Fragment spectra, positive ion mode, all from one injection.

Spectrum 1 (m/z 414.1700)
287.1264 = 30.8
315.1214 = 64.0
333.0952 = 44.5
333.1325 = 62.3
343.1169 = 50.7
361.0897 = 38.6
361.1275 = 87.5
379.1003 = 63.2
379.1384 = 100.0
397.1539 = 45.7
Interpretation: Unassigned. Eluted at 3.2 min.

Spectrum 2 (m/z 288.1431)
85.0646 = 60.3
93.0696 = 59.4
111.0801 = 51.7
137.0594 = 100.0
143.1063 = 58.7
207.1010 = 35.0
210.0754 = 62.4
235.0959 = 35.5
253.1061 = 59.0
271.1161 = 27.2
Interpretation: Ion formula C13H22NO6+; adduct and structure open. Eluted at 3.3 min.
Assigned peaks: 85.0646 C5H9O+ | 93.0696 C7H9+ | 111.0801 C7H11O+ | 137.0594 C8H9O2+ | 143.1063 C8H15O2+ | 207.1010 C12H15O3+ (loss of CH7NO3) | 210.0754 C10H12NO4+ (loss of C3H10O2) | 235.0959 C13H15O4+ (loss of 2 H2O + NH3) | 253.1061 C13H17O5+ (loss of H2O + NH3) | 271.1161 C13H19O6+ (loss of NH3)

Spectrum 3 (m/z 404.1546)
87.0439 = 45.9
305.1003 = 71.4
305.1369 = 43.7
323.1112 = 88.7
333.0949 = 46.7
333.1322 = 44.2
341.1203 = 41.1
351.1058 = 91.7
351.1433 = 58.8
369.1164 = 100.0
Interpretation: Likely formula C17H22O10 ([M+NH4]+, ion C17H26NO10+). Eluted at 3.4 min.
Assigned peaks: 87.0439 C4H7O2+ | 305.1003 C16H17O6+ (loss of CH9NO4) | 323.1112 C16H19O7+ (loss of CH7NO3) | 333.0949 C17H17O7+ (loss of H9NO3) | 351.1058 C17H19O8+ (loss of 2 H2O + NH3) | 369.1164 C17H21O9+ (loss of H2O + NH3)

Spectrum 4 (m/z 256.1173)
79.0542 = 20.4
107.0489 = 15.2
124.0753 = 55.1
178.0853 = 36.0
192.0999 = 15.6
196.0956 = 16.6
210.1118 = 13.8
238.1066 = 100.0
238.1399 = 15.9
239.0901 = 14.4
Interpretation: Ion formula C12H18NO5+; adduct and structure open. Eluted at 3.4 min.
Assigned peaks: 79.0542 C6H7+ | 107.0489 C7H7O+ | 124.0753 C7H10NO+ | 178.0853 C10H12NO2+ (loss of C2H6O3) | 196.0956 C10H14NO3+ (loss of C2H4O2) | 210.1118 C11H16NO3+ (loss of CH2O2) | 238.1066 C12H16NO4+ (loss of H2O) | 239.0901 C12H15O5+ (loss of NH3)

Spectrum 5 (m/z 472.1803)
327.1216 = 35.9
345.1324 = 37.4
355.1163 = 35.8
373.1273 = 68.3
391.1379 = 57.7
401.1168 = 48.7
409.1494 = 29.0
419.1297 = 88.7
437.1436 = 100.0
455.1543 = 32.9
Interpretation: Likely formula C21H26O11 ([M+NH4]+, ion C21H30NO11+). Eluted at 3.7 min.
Assigned peaks: 327.1216 C19H19O5+ | 345.1324 C19H21O6+ | 355.1163 C20H19O6+ | 373.1273 C20H21O7+ (loss of CH9NO4) | 391.1379 C20H23O8+ (loss of CH7NO3) | 409.1494 C20H25O9+ (loss of CH5NO2) | 437.1436 C21H25O10+ (loss of H2O + NH3) | 455.1543 C21H27O11+ (loss of NH3)
